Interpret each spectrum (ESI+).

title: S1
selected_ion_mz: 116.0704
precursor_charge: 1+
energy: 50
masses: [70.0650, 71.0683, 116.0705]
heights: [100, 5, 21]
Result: The ion is C5H10NO2+. Likely class: Carboxylic acids and derivatives. Possibly formed in the source. Estimated probability 1.00. Retention 6.4 min.
Peak assignments: 70.0650 C4H8N+ (CH2O2 lost); 116.0705 precursor

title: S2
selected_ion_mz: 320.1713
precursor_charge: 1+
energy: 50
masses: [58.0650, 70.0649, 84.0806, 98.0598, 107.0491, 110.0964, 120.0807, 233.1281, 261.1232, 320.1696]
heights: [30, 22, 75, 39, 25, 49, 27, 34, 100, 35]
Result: Ion C15H22N5O3+, likely [M+H]+ of C15H21N5O3; structure open. Estimated probability 0.98. Retention 6.4 min.
Peak assignments: 58.0650 C3H8N+; 70.0649 C4H8N+; 84.0806 C5H10N+; 98.0598 C5H8NO+; 107.0491 C7H7O+; 110.0964 C7H12N+; 120.0807 C8H10N+; 233.1281 C13H17N2O2+ (C2H5N3O lost); 261.1232 C14H17N2O3+ (CH5N3 lost); 320.1696 precursor
Candidates for C15H21N5O3 [M+H]+, with the chance of each: N=C(N)NCCCC1NC(=O)C(Cc2ccc(O)cc2)NC1=O 0.43; something else 0.57

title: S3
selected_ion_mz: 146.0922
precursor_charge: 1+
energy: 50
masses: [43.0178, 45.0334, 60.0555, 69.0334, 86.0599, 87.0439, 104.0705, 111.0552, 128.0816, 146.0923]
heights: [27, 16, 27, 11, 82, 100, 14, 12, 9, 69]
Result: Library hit: 4-guanidinobutanoic acid; C5H11N3O2; [M+H]+; NC(N)=NCCCC(=O)O. Retention 6.4 min.
Peak assignments: 43.0178 C2H3O+ (C3H9N3O lost); 45.0334 C2H5O+ (C3H7N3O lost); 69.0334 C4H5O+ (CH7N3O lost); 86.0599 C4H8NO+ (CH4N2O lost); 87.0439 C4H7O2+ (piece *CCCC(=O)O); 104.0705 C4H10NO2+ (CH2N2 lost); 111.0552 C5H7N2O+ (H2O + NH3 lost); 128.0816 C5H10N3O+ (H2O lost); 146.0923 precursor

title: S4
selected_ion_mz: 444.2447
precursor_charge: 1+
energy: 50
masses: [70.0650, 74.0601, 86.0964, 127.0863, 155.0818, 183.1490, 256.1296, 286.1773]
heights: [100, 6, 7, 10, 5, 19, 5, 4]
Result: Ion C19H34N5O7+, likely [M+H]+ of C19H33N5O7; structure open. Likely class: Polypeptides. Estimated probability 0.99. Retention 6.4 min.
Peak assignments: 70.0650 C4H8N+; 74.0601 C3H8NO+; 86.0964 C5H12N+; 127.0863 C6H11N2O+; 155.0818 C7H11N2O2+; 183.1490 C10H19N2O+; 256.1296 C11H18N3O4+ (C8H16N2O3 lost)

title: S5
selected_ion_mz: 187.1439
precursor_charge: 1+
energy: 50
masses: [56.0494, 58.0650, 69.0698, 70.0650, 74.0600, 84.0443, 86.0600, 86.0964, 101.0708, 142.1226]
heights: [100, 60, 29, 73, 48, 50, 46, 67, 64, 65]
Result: The ion is C9H19N2O2+. Possibly formed in the source. Estimated probability 0.99. Retention 6.4 min.
Peak assignments: 56.0494 C3H6N+ (C6H13NO2 lost); 58.0650 C3H8N+ (C6H11NO2 lost); 69.0698 C5H9+ (C4H10N2O2 lost); 70.0650 C4H8N+ (C5H11NO2 lost); 74.0600 C3H8NO+ (C6H11NO lost); 84.0443 C4H6NO+ (C5H13NO lost); 86.0600 C4H8NO+ (C5H11NO lost); 86.0964 C5H12N+ (C4H7NO2 lost); 101.0708 C4H9N2O+ (C5H10O lost); 142.1226 C8H16NO+ (CH3NO lost)

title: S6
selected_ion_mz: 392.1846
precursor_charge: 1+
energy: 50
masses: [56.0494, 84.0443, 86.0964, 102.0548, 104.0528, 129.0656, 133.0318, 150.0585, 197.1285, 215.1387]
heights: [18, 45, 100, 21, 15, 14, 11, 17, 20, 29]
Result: Ion C16H30N3O6S+, likely [M+H]+ of C16H29N3O6S; structure open. Likely class: Polypeptides. Estimated probability 1.00. Retention 6.4 min.
Peak assignments: 56.0494 C3H6N+; 84.0443 C4H6NO+; 86.0964 C5H12N+; 102.0548 C4H8NO2+; 104.0528 C4H10NS+; 129.0656 C5H9N2O2+; 133.0318 C5H9O2S+; 150.0585 C5H12NO2S+; 197.1285 C10H17N2O2+ (C6H13NO4S lost); 215.1387 C10H19N2O3+ (C6H11NO3S lost)
Candidates for C16H29N3O6S [M+H]+, with the chance of each: Glu-Ile-Met, CCC(C)C(NC(=O)C(N)CCC(=O)O)C(=O)NC(CCSC)C(=O)O 0.46; Glu-Leu-Met, CSCCC(NC(=O)C(CC(C)C)NC(=O)C(N)CCC(=O)O)C(=O)O 0.07; something else 0.47

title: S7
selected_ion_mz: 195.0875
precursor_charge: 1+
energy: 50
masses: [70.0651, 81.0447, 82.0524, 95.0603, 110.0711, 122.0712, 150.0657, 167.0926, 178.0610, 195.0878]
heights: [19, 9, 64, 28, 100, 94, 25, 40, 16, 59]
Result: The ion is C8H11N4O2+. Estimated probability 1.00. Retention 6.4 min.
Peak assignments: 70.0651 C4H8N+ (C4H3N3O2 lost); 81.0447 C4H5N2+ (C4H6N2O2 lost); 95.0603 C5H7N2+ (C3H4N2O2 lost); 110.0711 C5H8N3+ (C3H3NO2 lost); 122.0712 C6H8N3+ (C2H3NO2 lost); 150.0657 C7H8N3O+ (CH3NO lost); 167.0926 C7H11N4O+ (CO lost); 178.0610 C8H8N3O2+ (NH3 lost); 195.0878 precursor

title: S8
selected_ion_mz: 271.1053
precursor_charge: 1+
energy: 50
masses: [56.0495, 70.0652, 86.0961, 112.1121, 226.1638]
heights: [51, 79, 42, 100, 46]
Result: Ion C10H20KN2O4+, likely [M+K]+ of C10H20N2O4; structure open. Likely class: Carboxylic acids and derivatives. Another ion of the same compound would help confirm this. Estimated probability 0.91. Retention 6.4 min.
Peak assignments: 56.0495 C3H6N+; 70.0652 C4H8N+; 86.0961 C5H12N+ (C5H8KNO4 lost); 112.1121 C7H14N+ (C3H6KNO4 lost)

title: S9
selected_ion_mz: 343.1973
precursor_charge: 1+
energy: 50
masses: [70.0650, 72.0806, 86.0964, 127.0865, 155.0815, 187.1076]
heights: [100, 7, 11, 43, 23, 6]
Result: Ion C15H27N4O5+, likely [M+H]+ of C15H26N4O5; structure open. Likely class: Polypeptides. Estimated probability 0.96. Retention 6.5 min.
Peak assignments: 70.0650 C4H8N+; 72.0806 C4H10N+; 86.0964 C5H12N+; 127.0865 C6H11N2O+; 155.0815 C7H11N2O2+ (C8H16N2O3 lost); 187.1076 C8H15N2O3+ (C7H12N2O2 lost)

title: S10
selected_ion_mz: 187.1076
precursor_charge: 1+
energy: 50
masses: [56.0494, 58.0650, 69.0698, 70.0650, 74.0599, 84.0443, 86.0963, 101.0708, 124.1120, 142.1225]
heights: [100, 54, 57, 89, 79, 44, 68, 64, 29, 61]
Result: The ion is C8H15N2O3+. Estimated probability 0.96. Retention 6.5 min.
Peak assignments: 56.0494 C3H6N+ (C5H9NO3 lost); 58.0650 C3H8N+ (C5H7NO3 lost); 69.0698 C5H9+ (C3H6N2O3 lost); 70.0650 C4H8N+ (C4H7NO3 lost); 74.0599 C3H8NO+ (C5H7NO2 lost); 84.0443 C4H6NO+ (C4H9NO2 lost); 86.0963 C5H12N+ (C3H3NO3 lost); 101.0708 C4H9N2O+ (C4H6O2 lost)

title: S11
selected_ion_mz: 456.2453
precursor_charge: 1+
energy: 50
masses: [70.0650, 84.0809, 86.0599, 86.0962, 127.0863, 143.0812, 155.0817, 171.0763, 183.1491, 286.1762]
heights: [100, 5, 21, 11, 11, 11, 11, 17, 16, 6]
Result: Ion C20H34N5O7+, likely [M+H]+ of C20H33N5O7; structure open. Likely class: Polypeptides. Estimated probability 1.00. Retention 6.5 min.
Peak assignments: 70.0650 C4H8N+; 84.0809 C5H10N+; 86.0599 C4H8NO+; 86.0962 C5H12N+; 127.0863 C6H11N2O+; 143.0812 C6H11N2O2+; 155.0817 C7H11N2O2+; 171.0763 C7H11N2O3+; 183.1491 C10H19N2O+; 286.1762 C13H24N3O4+ (C7H10N2O3 lost)

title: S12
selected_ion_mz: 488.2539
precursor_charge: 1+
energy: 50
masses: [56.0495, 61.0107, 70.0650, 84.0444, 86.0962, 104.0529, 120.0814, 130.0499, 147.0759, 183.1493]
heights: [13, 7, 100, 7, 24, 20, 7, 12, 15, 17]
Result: Ion C21H38N5O6S+, likely [M+H]+ of C21H37N5O6S; structure open. Estimated probability 0.97. Retention 6.5 min.
Peak assignments: 56.0495 C3H6N+; 61.0107 C2H5S+; 70.0650 C4H8N+; 84.0444 C4H6NO+; 86.0962 C5H12N+; 104.0529 C4H10NS+; 120.0814 C8H10N+; 130.0499 C5H8NO3+; 147.0759 C5H11N2O3+; 183.1493 C10H19N2O+
Candidates for C21H37N5O6S [M+H]+, with the chance of each: CCC(C)C(NC(=O)C1CCCN1C(=O)C(N)CCSC)C(=O)NC(CCC(N)=O)C(=O)O (in silico) 0.06; CSCCC(N)C(=O)N1CCCC1C(=O)NC(CC(C)C)C(=O)NC(CCC(N)=O)C(=O)O (in silico) 0.04; something else 0.90

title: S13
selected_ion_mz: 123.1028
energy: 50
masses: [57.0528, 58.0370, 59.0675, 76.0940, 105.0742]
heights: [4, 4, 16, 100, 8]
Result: Not annotated. Retention 6.5 min.

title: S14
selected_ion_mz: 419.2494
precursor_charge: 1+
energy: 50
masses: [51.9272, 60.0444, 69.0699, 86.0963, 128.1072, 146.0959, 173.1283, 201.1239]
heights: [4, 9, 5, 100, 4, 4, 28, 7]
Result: Ion C18H35N4O7+, likely [M+H]+ of C18H34N4O7; structure open. Likely class: Polypeptides. Estimated probability 0.95. Retention 6.5 min.
Peak assignments: 60.0444 C2H6NO+; 69.0699 C5H9+; 86.0963 C5H12N+; 128.1072 C7H14NO+; 146.0959 C10H12N+; 173.1283 C8H17N2O2+; 201.1239 C9H17N2O3+

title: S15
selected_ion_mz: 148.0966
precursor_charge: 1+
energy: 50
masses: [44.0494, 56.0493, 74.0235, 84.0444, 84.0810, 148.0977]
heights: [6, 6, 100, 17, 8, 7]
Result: The ion is C6H14NO3+. Likely class: Carboxylic acids and derivatives. Estimated probability 1.00. Retention 6.5 min.
Peak assignments: 44.0494 C2H6N+ (C4H8O3 lost); 56.0493 C3H6N+ (C3H8O3 lost); 74.0235 C2H4NO2+ (C4H10O lost); 84.0444 C4H6NO+ (C2H8O2 lost); 84.0810 C5H10N+ (CH2O2 + H2O lost); 148.0977 precursor

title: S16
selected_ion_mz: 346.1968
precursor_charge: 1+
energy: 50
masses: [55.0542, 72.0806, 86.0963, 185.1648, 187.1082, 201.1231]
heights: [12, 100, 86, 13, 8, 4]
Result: Ion C15H28N3O6+, likely [M+H]+ of C15H27N3O6; structure open. Likely class: Polypeptides. Estimated probability 0.99. Retention 6.6 min.
Peak assignments: 55.0542 C4H7+; 72.0806 C4H10N+; 86.0963 C5H12N+; 185.1648 C10H21N2O+ (C5H7NO5 lost); 187.1082 C8H15N2O3+ (C7H13NO3 lost); 201.1231 C9H17N2O3+ (C6H11NO3 lost)

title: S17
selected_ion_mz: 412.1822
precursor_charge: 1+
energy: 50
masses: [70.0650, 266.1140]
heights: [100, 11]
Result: Ion C17H26N5O7+, likely [M+H]+ of C17H25N5O7; structure open. Likely class: Polypeptides. Estimated probability 0.97. Retention 6.6 min.
Peak assignments: 70.0650 C4H8N+; 266.1140 C12H16N3O4+ (C5H10N2O3 lost)
Candidates for C17H25N5O7 [M+H]+, with the chance of each: CC(NC(=O)C1CCCN1C(=O)CNC(=O)C1CCC(=O)N1)C(=O)NCC(=O)O (in silico) 0.22; something else 0.78

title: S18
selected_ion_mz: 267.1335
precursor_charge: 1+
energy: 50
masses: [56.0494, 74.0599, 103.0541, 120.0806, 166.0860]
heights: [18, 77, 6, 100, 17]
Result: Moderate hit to H-Thr-Phe-OH, CC(O)C(N)C(=O)NC(Cc1ccccc1)C(=O)O; C13H18N2O4 as [M+H]+. The formula is firmer than the structure. Class: Organic acids and derivatives > Carboxylic acids and derivatives. Retention 6.6 min.
Peak assignments: 56.0494 C3H6N+; 74.0599 C3H8NO+ (C10H11NO3 lost); 120.0806 C8H10N+ (C5H9NO4 lost); 166.0860 C9H12NO2+ (C4H7NO2 lost)

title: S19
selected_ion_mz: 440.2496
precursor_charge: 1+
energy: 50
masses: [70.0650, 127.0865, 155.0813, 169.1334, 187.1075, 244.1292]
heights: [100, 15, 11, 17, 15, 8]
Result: Ion C20H34N5O6+, likely [M+H]+ of C20H33N5O6; structure open. Estimated probability 0.97. Retention 6.6 min.
Peak assignments: 70.0650 C4H8N+; 127.0865 C6H11N2O+; 155.0813 C7H11N2O2+; 169.1334 C9H17N2O+; 187.1075 C8H15N2O3+; 244.1292 C10H18N3O4+ (C10H16N2O2 lost)
Candidates for C20H33N5O6 [M+H]+, with the chance of each: CC(NC(=O)C1CCCN1C(=O)CNC(=O)C(NC(=O)C1CCCN1)C(C)C)C(=O)O (in silico) 0.14; something else 0.86

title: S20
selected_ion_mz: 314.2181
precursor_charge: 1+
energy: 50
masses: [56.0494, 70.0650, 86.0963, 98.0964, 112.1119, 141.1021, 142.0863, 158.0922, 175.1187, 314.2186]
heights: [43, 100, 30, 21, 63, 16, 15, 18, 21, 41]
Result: Ion C14H28N5O3+, likely [M+H]+ of C14H27N5O3; structure open. Likely class: Carboxylic acids and derivatives. Estimated probability 0.82. Retention 6.6 min.
Peak assignments: 56.0494 C3H6N+; 70.0650 C4H8N+; 86.0963 C5H12N+; 98.0964 C6H12N+; 112.1119 C7H14N+; 141.1021 C7H13N2O+ (C7H15N3O2 lost); 142.0863 C7H12NO2+ (C7H16N4O lost); 158.0922 C6H12N3O2+ (C8H16N2O lost); 175.1187 C6H15N4O2+ (C8H13NO lost); 314.2186 precursor

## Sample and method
Species: Escherichia coli
Mass spectrometer: Thermo Orbitrap Exploris 240
Time: 2 h
Dose: 4x MIC
Strain: clinical isolate
Material: culture supernatant
Data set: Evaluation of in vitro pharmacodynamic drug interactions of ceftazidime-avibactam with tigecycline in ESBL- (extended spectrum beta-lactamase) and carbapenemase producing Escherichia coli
